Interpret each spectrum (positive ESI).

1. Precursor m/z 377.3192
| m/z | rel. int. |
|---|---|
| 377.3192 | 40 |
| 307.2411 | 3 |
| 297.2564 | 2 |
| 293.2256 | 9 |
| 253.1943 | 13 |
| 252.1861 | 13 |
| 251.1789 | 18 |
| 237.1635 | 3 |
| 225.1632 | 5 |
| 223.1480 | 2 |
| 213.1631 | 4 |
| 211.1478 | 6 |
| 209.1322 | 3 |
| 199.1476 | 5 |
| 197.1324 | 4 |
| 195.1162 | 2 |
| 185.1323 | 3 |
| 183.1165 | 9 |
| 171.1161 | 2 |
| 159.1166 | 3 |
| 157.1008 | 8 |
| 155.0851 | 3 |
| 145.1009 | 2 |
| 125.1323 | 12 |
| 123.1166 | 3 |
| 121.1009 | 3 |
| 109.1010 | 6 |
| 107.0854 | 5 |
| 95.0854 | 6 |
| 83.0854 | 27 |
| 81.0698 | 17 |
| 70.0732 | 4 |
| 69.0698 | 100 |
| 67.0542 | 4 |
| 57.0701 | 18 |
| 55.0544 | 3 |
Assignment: Main product ions: 253.1943 C19H25+, 251.1789 C19H23+, 83.0854 C6H11+, 81.0698 C6H9+, 69.0698 C5H9+, 57.0701 C4H9+. Ion formula C28H41+; adduct and structure open. Class: Steroids and steroid derivatives. (p = 1.00). RT 10.0 min.

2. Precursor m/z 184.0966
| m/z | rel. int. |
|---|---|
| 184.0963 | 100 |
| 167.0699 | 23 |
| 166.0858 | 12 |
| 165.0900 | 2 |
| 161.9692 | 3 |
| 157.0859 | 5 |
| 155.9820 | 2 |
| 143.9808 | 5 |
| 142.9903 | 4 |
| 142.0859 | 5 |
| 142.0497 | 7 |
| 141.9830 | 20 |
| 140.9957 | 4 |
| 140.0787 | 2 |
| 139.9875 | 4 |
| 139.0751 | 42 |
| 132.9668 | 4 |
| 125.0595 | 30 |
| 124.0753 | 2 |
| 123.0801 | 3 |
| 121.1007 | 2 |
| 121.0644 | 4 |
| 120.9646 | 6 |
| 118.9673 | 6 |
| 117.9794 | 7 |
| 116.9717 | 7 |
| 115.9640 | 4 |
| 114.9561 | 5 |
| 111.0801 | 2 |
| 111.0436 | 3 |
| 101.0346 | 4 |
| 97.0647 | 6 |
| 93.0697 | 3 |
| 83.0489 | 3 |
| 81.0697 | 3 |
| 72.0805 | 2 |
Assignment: Main product ions: 167.0699 C9H11O3+, 166.0858 C9H12NO2+, 142.0497 C6H8NO3+, 139.0751 C8H11O2+, 125.0595 C7H9O2+, 97.0647 C6H9O+. Ion formula C9H14NO3+; adduct and structure open. (p = 0.99). RT 9.9 min.
Structure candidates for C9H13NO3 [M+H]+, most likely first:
  3-Aipta, CC(=O)C1=C(O)C(C(C)C)NC1=O 0.10
  something else 0.90

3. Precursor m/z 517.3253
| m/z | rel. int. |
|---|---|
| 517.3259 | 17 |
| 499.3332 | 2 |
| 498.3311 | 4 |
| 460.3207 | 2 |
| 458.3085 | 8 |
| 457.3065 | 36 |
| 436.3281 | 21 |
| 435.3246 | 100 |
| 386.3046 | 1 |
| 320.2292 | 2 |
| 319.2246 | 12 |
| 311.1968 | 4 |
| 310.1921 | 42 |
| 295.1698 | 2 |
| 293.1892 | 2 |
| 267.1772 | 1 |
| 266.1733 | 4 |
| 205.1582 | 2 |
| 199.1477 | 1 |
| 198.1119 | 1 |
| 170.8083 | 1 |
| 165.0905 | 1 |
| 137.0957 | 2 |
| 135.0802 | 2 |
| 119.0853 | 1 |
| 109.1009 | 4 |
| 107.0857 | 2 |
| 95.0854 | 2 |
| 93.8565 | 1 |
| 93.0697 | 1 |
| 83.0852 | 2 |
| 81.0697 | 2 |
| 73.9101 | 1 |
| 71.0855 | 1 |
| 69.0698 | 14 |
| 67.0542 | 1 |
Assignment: No annotation. RT 9.9 min.

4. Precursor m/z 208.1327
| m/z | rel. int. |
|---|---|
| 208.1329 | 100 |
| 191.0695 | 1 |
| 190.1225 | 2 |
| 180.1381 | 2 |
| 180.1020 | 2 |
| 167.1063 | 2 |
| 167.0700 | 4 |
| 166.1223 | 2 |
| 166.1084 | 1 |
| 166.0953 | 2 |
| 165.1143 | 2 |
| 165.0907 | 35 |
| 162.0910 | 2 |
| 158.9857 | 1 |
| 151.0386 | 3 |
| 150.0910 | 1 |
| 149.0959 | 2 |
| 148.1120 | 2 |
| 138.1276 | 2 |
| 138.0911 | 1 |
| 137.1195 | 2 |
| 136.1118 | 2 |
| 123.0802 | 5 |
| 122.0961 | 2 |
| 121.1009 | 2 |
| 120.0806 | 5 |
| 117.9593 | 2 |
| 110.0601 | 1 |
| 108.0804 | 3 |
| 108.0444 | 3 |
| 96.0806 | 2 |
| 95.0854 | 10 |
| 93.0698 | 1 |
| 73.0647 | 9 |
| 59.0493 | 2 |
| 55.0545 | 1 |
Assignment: Peaks explained: 165.0907 C10H13O2+, 95.0854 C7H11+, 73.0647 C4H9O+. Ion formula C12H18NO2+; adduct and structure open. (p = 0.97). RT 9.9 min.

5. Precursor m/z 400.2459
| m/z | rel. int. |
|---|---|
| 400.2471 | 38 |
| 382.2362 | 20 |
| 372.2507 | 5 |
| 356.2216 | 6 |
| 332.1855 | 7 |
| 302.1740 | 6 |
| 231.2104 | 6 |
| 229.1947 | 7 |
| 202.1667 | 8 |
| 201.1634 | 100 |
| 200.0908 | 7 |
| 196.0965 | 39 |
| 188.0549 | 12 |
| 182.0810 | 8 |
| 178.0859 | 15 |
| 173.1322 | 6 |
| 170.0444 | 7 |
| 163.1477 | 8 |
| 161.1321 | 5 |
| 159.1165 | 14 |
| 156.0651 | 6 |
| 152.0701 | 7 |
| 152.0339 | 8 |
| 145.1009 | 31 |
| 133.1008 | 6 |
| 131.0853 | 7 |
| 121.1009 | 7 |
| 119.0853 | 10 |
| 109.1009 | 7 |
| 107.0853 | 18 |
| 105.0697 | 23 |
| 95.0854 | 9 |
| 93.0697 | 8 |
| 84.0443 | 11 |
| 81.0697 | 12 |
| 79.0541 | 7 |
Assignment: Assigned ions: 201.1634 C15H21+, 196.0965 C10H14NO3+, 145.1009 C11H13+. Formula C24H33NO4, ion [M+H]+. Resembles Altersetin (C1(O)=NC(C(C)O)C(=O)C1=C(O)C1(C)C(C=CC=CC)C=CC2CC(C)CCC21) but not peak for peak; possibly an isomer. Ambiguous: CC=CC=CC1C=CC2CC(C)CCC2C1(C)C(=O)c1c(O)[nH]c(C(C)O)c1O fits too. RT 9.9 min.

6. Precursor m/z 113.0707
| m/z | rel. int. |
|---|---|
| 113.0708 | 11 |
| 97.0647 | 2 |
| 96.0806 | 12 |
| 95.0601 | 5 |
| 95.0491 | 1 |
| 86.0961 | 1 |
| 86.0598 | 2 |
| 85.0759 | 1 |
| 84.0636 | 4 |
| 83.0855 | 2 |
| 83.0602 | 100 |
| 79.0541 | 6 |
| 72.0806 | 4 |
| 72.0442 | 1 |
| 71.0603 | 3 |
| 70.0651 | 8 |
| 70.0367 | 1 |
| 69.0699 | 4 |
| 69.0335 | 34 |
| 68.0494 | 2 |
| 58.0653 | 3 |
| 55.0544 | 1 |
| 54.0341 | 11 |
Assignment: Assigned ions: 83.0602 C4H7N2+, 70.0651 C4H8N+, 69.0335 C4H5O+, 54.0341 C3H4N+. Ion formula C5H9N2O+; adduct and structure open. (p = 1.00). RT 10.0 min.
Structure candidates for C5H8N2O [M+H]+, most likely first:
  2H-pyrimidin-1-ylmethanol, OCN1C=CC=NC1 0.11
  something else 0.89

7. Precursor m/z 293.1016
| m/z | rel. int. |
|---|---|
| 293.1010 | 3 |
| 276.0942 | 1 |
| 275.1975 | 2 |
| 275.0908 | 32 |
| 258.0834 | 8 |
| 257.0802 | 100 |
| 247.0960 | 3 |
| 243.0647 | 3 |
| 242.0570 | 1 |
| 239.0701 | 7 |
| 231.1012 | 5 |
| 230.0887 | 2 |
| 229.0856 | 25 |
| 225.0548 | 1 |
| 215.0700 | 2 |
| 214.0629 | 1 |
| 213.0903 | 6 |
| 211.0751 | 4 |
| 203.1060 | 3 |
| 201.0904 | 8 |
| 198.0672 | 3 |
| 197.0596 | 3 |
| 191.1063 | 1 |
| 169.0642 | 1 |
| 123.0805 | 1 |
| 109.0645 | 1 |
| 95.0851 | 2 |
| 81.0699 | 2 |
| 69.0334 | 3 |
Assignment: Main product ions: 275.0908 C15H15O5+, 257.0802 C15H13O4+. [M+H]+ of Altenuene (C15H16O6); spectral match. COc1cc(O)c2c(c1)C1=CC(O)C(O)CC1(C)OC2=O Isomers are not excluded. Belongs to Organoheterocyclic compounds > Benzopyrans. RT 10.0 min.

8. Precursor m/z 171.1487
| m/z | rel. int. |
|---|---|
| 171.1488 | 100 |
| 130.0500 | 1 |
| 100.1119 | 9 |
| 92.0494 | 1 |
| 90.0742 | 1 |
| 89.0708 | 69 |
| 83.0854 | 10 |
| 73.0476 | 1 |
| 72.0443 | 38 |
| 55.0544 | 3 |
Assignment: C9H19N2O+; most likely C9H18N2O as [M+H]+. No structure assigned. (p = 0.89). RT 10.0 min.
Structure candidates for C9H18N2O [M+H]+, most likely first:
  3-Cyclohexyl-1,1-dimethylurea, CN(C)C(=O)NC1CCCCC1 0.28
  something else 0.72

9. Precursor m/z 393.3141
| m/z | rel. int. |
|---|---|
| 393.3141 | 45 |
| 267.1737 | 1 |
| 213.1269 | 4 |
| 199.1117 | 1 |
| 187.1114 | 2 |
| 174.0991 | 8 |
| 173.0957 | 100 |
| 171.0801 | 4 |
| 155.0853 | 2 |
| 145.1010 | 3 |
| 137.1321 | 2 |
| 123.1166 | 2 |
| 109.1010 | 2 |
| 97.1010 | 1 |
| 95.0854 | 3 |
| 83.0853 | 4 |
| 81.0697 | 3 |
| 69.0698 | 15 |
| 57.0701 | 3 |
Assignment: Peaks explained: 173.0957 C12H13O+, 83.0853 C6H11+, 69.0698 C5H9+. Ion formula C28H41O+; adduct and structure open. Class: Steroids and steroid derivatives. (p = 0.97). RT 9.9 min.

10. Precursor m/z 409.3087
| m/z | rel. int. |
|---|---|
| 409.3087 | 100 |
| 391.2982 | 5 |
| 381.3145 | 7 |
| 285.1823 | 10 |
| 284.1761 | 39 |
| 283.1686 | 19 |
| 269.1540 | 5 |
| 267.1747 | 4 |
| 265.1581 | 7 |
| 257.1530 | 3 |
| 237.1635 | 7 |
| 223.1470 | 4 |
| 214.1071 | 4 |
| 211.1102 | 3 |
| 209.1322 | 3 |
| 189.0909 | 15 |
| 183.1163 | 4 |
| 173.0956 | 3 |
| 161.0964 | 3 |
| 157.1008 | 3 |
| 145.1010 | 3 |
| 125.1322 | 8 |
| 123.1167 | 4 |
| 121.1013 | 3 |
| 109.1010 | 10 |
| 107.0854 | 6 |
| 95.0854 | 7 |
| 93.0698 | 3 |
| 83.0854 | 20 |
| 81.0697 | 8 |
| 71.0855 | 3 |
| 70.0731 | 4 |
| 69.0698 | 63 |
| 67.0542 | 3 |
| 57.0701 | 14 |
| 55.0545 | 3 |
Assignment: Fragment formulas: 283.1686 C19H23O2+, 189.0909 C12H13O2+, 109.1010 C8H13+, 83.0854 C6H11+, 69.0698 C5H9+, 57.0701 C4H9+. Ion formula C28H41O2+; adduct and structure open. (p = 0.96). RT 9.8 min.
Structure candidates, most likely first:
  ganodesterone, CC(C)C(C)C=CC(C)C1CCC2C3=CC(=O)C4=CC(=O)CCC4(C)C3CCC21C as [M+H]+ 0.22
  3beta,5alpha,9alpha-trihydroxyergosta-7,22-dien-6-one, CC(C)C(C)C=CC(C)C1CCC2C3=CC(=O)C4(O)CC(O)CCC4(C)C3(O)CCC21C as [M+H-2H2O]+ 0.03
  something else 0.75

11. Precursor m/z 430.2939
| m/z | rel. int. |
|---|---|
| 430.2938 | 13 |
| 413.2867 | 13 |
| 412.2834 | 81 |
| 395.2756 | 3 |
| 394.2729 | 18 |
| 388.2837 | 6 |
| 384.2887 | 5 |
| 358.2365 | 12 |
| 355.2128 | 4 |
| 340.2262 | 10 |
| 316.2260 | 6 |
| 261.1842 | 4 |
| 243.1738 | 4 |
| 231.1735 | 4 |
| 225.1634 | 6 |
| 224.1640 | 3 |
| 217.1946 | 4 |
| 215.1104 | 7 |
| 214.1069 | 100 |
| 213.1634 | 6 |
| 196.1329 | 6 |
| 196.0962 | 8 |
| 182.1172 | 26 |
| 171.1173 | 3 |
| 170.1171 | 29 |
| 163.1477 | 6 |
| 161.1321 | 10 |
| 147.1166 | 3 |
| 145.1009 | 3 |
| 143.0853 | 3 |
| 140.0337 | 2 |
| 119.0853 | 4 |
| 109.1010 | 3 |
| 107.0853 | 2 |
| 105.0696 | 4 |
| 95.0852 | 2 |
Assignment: Losses: H2O (water) to 412.2834. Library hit: CCC(C)c1c(O)c(C(=O)C2C3C(C)CC(C)CC3C=CC2C2(C)OC2C)c(O)n1C; C26H39NO4; [M+H]+. RT 9.9 min.

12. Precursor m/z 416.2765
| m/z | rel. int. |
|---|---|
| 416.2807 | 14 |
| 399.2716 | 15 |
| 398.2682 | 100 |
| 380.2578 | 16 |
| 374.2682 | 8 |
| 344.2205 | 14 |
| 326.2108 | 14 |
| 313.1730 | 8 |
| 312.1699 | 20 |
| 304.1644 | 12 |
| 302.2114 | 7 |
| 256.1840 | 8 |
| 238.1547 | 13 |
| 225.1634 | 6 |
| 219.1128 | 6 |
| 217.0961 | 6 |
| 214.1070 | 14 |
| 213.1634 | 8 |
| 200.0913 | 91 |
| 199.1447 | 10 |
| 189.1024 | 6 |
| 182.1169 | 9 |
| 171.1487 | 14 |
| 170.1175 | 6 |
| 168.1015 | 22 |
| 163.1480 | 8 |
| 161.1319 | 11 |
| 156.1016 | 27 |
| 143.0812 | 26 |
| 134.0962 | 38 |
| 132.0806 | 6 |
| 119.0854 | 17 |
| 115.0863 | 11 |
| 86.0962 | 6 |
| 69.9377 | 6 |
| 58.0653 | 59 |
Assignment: Peaks explained: 398.2682 C25H36NO3+, 200.0913 C9H14NO4+, 134.0962 C9H12N+, 58.0653 C3H8N+. C25H38NO4+; most likely C25H37NO4 as [M+H]+. No structure assigned. (p = 0.99). RT 10.0 min.
Structure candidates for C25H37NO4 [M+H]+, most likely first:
  CC1CC(C)C2C(C=CC(C3(C)OC3C)C2C(=O)C2=C(O)C(C(C)C)N(C)C2=O)C1 0.27
  something else 0.73

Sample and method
Source: Alternaria
Mass spectrometer: Q Exactive
Sample: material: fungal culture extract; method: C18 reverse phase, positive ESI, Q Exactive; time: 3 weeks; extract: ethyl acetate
Title: Chemical and Genetic Fungal Diversity
